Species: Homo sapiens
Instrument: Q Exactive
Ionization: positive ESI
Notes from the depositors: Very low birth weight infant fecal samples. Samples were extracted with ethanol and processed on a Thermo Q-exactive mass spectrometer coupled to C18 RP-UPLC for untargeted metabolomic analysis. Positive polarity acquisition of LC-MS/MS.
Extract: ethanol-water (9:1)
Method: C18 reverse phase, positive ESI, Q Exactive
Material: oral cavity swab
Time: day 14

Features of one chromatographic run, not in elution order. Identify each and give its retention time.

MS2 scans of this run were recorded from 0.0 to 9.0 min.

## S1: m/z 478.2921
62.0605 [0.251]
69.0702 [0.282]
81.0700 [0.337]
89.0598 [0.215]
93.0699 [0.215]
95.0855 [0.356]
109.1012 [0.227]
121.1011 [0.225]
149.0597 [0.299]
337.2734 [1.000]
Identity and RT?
Level 3: LPE 18:2 | C23H44NO7P | [M+H]+. Retention time: 3.9 min.
Annotated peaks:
m/z 337.2734 C21H37O3+
m/z 149.0597 C9H9O2+
m/z 121.1011 C9H13+
m/z 109.1012 C8H13+
m/z 95.0855 C7H11+
m/z 93.0699 C7H9+
m/z 89.0598 C4H9O2+
m/z 81.0700 C6H9+
m/z 69.0702 C5H9+
m/z 62.0605 C2H8NO+

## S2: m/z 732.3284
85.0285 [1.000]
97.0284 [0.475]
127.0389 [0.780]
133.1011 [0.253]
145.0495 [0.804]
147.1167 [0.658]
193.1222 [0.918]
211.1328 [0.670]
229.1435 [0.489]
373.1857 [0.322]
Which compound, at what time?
C30H54NO19+; most likely C30H50O19 as [M+NH4]+. No structure assigned. Retention time: 2.7 min.
Annotated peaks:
m/z 373.1857 C18H29O8+
m/z 229.1435 C12H21O4+
m/z 211.1328 C12H19O3+
m/z 193.1222 C12H17O2+
m/z 147.1167 C11H15+
m/z 145.0495 C6H9O4+
m/z 133.1011 C10H13+
m/z 127.0389 C6H7O3+
m/z 97.0284 C5H5O2+
m/z 85.0285 C4H5O2+

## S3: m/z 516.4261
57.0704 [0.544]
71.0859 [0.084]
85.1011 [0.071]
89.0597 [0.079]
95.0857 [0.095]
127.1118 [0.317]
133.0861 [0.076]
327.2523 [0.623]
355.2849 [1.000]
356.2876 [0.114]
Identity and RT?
Composition C29H58NO6+; not identified further. Likely class: Glycerolipids. Retention time: 6.2 min.
Annotated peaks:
m/z 355.2849 C21H39O4+
m/z 327.2523 C19H35O4+
m/z 127.1118 C8H15O+
m/z 95.0857 C7H11+
m/z 85.1011 C6H13+
m/z 71.0859 C5H11+
m/z 57.0704 C4H9+

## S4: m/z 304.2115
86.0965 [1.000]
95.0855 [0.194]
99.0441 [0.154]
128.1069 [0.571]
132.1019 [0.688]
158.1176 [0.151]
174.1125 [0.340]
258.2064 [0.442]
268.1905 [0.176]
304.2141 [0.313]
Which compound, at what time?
C15H30NO5+; most likely C15H29NO5 as [M+H]+. No structure assigned. Likely class: Carboxylic acids and derivatives. Retention time: 2.2 min.
Annotated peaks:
m/z 304.2141 C15H30NO5+ (precursor)
m/z 268.1905 C15H26NO3+ loss of 2 H2O
m/z 258.2064 C14H28NO3+ loss of CH2O2
m/z 174.1125 C8H16NO3+
m/z 158.1176 C8H16NO2+
m/z 132.1019 C6H14NO2+
m/z 128.1069 C7H14NO+
m/z 99.0441 C5H7O2+
m/z 95.0855 C7H11+
m/z 86.0965 C5H12N+

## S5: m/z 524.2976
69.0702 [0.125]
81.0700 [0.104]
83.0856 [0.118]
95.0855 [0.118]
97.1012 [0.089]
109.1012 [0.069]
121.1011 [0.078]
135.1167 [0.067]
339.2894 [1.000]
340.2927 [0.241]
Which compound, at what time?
Composition C24H47NO9P+; not identified further. Likely class: Glycerophospholipids. Retention time: 4.1 min.
Annotated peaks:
m/z 339.2894 C21H39O3+
m/z 135.1167 C10H15+
m/z 121.1011 C9H13+
m/z 109.1012 C8H13+
m/z 97.1012 C7H13+
m/z 95.0855 C7H11+
m/z 83.0856 C6H11+
m/z 81.0700 C6H9+
m/z 69.0702 C5H9+

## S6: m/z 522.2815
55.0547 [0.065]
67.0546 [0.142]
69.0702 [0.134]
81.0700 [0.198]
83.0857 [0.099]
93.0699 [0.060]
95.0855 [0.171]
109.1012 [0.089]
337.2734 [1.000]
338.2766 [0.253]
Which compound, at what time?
Composition C24H45NO9P+; not identified further. Likely class: Glycerophospholipids. Retention time: 3.8 min.
Annotated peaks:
m/z 337.2734 C21H37O3+
m/z 109.1012 C8H13+
m/z 95.0855 C7H11+
m/z 93.0699 C7H9+
m/z 83.0857 C6H11+
m/z 81.0700 C6H9+
m/z 69.0702 C5H9+
m/z 67.0546 C5H7+
m/z 55.0547 C4H7+

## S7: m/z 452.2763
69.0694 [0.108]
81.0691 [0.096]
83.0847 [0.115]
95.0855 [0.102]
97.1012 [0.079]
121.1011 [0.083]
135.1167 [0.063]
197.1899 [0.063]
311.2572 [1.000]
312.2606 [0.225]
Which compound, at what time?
Fragments are those of a lysophosphatidylethanolamine. Mass fits LPE 16:1, C21H42NO7P, as [M+H]+. Retention time: 3.7 min.
Annotated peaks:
m/z 311.2572 C19H35O3+
m/z 197.1899 C13H25O+
m/z 135.1167 C10H15+
m/z 121.1011 C9H13+
m/z 97.1012 C7H13+
m/z 95.0855 C7H11+
m/z 83.0847 C6H11+
m/z 81.0691 C6H9+
m/z 69.0694 C5H9+

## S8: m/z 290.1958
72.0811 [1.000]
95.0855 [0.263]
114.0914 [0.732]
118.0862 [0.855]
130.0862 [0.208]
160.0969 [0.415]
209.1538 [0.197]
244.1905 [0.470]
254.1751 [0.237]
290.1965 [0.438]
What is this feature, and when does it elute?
C14H28NO5+; most likely C14H27NO5 as [M+H]+. No structure assigned. Likely class: Carboxylic acids and derivatives. Retention time: 2.1 min.
Annotated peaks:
m/z 290.1965 C14H28NO5+ (precursor)
m/z 254.1751 C14H24NO3+ loss of 2 H2O
m/z 244.1905 C13H26NO3+ loss of CH2O2
m/z 209.1538 C13H21O2+ loss of CH7NO3
m/z 160.0969 C7H14NO3+
m/z 130.0862 C6H12NO2+
m/z 118.0862 C5H12NO2+
m/z 114.0914 C6H12NO+
m/z 95.0855 C7H11+
m/z 72.0811 C4H10N+

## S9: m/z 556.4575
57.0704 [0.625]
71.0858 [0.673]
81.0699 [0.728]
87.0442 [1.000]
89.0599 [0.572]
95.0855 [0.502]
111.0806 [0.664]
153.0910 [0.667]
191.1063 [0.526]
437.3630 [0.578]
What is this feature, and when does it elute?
Composition C32H62NO6+; not identified further. Retention time: 5.8 min.
Annotated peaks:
m/z 437.3630 C27H49O4+
m/z 191.1063 C12H15O2+
m/z 153.0910 C9H13O2+
m/z 111.0806 C7H11O+
m/z 95.0855 C7H11+
m/z 87.0442 C4H7O2+
m/z 81.0699 C6H9+
m/z 71.0858 C5H11+
m/z 57.0704 C4H9+

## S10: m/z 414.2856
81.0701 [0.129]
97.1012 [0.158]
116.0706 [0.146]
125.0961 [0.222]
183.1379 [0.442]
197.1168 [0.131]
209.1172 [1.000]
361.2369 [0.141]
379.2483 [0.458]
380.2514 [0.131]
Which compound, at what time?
C22H40NO6+; most likely C22H36O6 as [M+NH4]+. No structure assigned. Retention time: 3.4 min.
Annotated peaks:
m/z 379.2483 C22H35O5+ loss of H2O + NH3
m/z 361.2369 C22H33O4+ loss of 2 H2O + NH3
m/z 209.1172 C12H17O3+
m/z 197.1168 C11H17O3+
m/z 183.1379 C11H19O2+
m/z 125.0961 C8H13O+
m/z 97.1012 C7H13+
m/z 81.0701 C6H9+

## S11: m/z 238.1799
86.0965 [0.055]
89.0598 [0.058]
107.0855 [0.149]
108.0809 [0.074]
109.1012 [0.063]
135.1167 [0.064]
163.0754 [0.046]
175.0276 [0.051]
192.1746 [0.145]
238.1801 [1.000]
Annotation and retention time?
C14H24NO2+; most likely C14H23NO2 as [M+H]+. No structure assigned. Likely class: Carboxylic acids and derivatives. Retention time: 2.3 min.
Annotated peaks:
m/z 238.1801 C14H24NO2+ (precursor)
m/z 192.1746 C13H22N+ loss of CH2O2
m/z 135.1167 C10H15+
m/z 109.1012 C8H13+
m/z 108.0809 C7H10N+
m/z 107.0855 C8H11+
m/z 86.0965 C5H12N+

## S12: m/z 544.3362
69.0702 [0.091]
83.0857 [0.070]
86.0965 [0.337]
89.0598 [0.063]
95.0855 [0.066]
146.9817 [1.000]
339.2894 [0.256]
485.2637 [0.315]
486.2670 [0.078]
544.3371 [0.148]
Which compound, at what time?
Lipid LPC 18:1 (C26H52NO7P, [M+Na]+); chains and positions are not fixed. Retention time: 4.1 min.
Annotated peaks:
m/z 544.3371 C26H52NNaO7P+ (precursor)
m/z 485.2637 C23H43NaO7P+ loss of C3H9N
m/z 339.2894 C21H39O3+
m/z 146.9817 C2H5NaO4P+
m/z 95.0855 C7H11+
m/z 86.0965 C5H12N+
m/z 83.0857 C6H11+
m/z 69.0702 C5H9+

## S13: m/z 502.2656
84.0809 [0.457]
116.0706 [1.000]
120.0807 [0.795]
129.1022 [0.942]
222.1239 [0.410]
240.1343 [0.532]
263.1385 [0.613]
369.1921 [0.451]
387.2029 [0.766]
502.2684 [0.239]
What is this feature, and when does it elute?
C25H36N5O6+; most likely C25H35N5O6 as [M+H]+. No structure assigned. Retention time: 1.9 min.
Annotated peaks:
m/z 502.2684 C25H36N5O6+ (precursor)
m/z 387.2029 C20H27N4O4+
m/z 369.1921 C20H25N4O3+
m/z 263.1385 C14H19N2O3+
m/z 240.1343 C11H18N3O3+
m/z 222.1239 C11H16N3O2+
m/z 129.1022 C6H13N2O+
m/z 120.0807 C8H10N+
m/z 116.0706 C5H10NO2+
m/z 84.0809 C5H10N+
Possible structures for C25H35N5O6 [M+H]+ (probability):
NCCCCC(NC(=O)C1CCC(=O)N1)C(=O)NC(Cc1ccccc1)C(=O)N1CCCC1C(=O)O (in silico), p=0.20
something else, p=0.80

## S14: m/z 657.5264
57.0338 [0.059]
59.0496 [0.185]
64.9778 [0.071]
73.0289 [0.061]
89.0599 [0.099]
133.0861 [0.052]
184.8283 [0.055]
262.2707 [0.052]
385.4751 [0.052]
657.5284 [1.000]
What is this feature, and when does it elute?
C36H74NaO8+; most likely C36H74O8 as [M+Na]+. No structure assigned. This ion alone may not settle the call. Retention time: 6.6 min.
Annotated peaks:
m/z 657.5284 C36H74NaO8+ (precursor)
m/z 73.0289 C3H5O2+
m/z 59.0496 C3H7O+
m/z 57.0338 C3H5O+

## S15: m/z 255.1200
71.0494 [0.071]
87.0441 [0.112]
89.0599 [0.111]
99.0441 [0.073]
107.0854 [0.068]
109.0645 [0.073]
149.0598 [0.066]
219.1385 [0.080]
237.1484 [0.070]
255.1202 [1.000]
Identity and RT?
C11H20NaO5+; most likely C11H20O5 as [M+Na]+. No structure assigned. This ion alone may not settle the call. Retention time: 2.3 min.
Annotated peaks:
m/z 255.1202 C11H20NaO5+ (precursor)
m/z 149.0598 C9H9O2+
m/z 109.0645 C7H9O+
m/z 107.0854 C8H11+
m/z 99.0441 C5H7O2+
m/z 89.0599 C4H9O2+
m/z 87.0441 C4H7O2+
m/z 71.0494 C4H7O+

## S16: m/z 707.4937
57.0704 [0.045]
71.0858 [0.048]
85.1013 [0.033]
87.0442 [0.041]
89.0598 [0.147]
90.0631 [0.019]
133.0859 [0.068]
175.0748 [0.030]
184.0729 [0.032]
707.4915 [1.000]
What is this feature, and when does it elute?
C35H72NaO12+; most likely C35H72O12 as [M+Na]+. No structure assigned. Likely class: Organooxygen compounds. This ion alone may not settle the call. Retention time: 4.5 min.
Annotated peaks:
m/z 707.4915 C35H72NaO12+ (precursor)
m/z 184.0729 C9H12O4+•
m/z 175.0748 C11H11O2+
m/z 133.0859 C6H13O3+
m/z 89.0598 C4H9O2+
m/z 87.0442 C4H7O2+
m/z 85.1013 C6H13+
m/z 71.0858 C5H11+
m/z 57.0704 C4H9+

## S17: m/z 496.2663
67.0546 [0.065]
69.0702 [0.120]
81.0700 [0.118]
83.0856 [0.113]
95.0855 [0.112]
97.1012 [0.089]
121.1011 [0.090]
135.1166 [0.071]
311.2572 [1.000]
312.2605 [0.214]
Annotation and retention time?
Composition C22H43NO9P+; not identified further. Likely class: Glycerophospholipids. Retention time: 3.7 min.
Annotated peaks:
m/z 311.2572 C19H35O3+
m/z 135.1166 C10H15+
m/z 121.1011 C9H13+
m/z 97.1012 C7H13+
m/z 95.0855 C7H11+
m/z 83.0856 C6H11+
m/z 81.0700 C6H9+
m/z 69.0702 C5H9+
m/z 67.0546 C5H7+

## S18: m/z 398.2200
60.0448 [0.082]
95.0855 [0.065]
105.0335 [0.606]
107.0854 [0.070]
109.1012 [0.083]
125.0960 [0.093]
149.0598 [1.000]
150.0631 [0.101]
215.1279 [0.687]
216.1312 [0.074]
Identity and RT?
C20H32NO7+; most likely C20H28O7 as [M+NH4]+. No structure assigned. Likely class: Benzene and substituted derivatives. Retention time: 3.6 min.
Annotated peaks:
m/z 215.1279 C11H19O4+
m/z 149.0598 C9H9O2+
m/z 125.0960 C8H13O+
m/z 109.1012 C8H13+
m/z 107.0854 C8H11+
m/z 105.0335 C7H5O+
m/z 95.0855 C7H11+
Possible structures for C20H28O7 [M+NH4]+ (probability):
O=C(O)CCCCCCCC(=O)OCCOCCOC(=O)c1ccccc1 (in silico), p=0.20
something else, p=0.80

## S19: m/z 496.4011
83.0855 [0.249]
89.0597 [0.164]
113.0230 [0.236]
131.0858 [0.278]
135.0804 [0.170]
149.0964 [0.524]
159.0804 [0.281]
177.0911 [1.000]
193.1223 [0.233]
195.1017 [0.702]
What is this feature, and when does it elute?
C29H54NO5+; most likely C29H50O5 as [M+NH4]+. No structure assigned. Retention time: 5.8 min.
Annotated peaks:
m/z 195.1017 C11H15O3+
m/z 193.1223 C12H17O2+
m/z 177.0911 C11H13O2+
m/z 159.0804 C11H11O+
m/z 149.0964 C10H13O+
m/z 135.0804 C9H11O+
m/z 131.0858 C10H11+
m/z 113.0230 C5H5O3+
m/z 83.0855 C6H11+

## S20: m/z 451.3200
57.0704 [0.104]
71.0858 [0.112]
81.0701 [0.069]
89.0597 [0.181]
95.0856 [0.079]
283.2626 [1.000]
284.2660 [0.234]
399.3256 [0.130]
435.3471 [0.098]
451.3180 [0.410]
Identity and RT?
Level 4: C30H43O3+. Retention time: 5.3 min.
Annotated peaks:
m/z 451.3180 C30H43O3+ (precursor)
m/z 283.2626 C18H35O2+
m/z 95.0856 C7H11+
m/z 81.0701 C6H9+
m/z 71.0858 C5H11+
m/z 57.0704 C4H9+

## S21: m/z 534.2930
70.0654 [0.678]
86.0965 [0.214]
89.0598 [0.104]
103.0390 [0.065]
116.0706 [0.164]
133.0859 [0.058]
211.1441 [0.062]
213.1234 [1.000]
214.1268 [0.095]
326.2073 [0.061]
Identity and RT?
C26H40N5O7+; most likely C26H39N5O7 as [M+H]+. No structure assigned. Retention time: 2.0 min.
Annotated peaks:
m/z 326.2073 C16H28N3O4+
m/z 213.1234 C10H17N2O3+
m/z 211.1441 C11H19N2O2+
m/z 116.0706 C5H10NO2+
m/z 103.0390 C4H7O3+
m/z 86.0965 C5H12N+
m/z 70.0654 C4H8N+
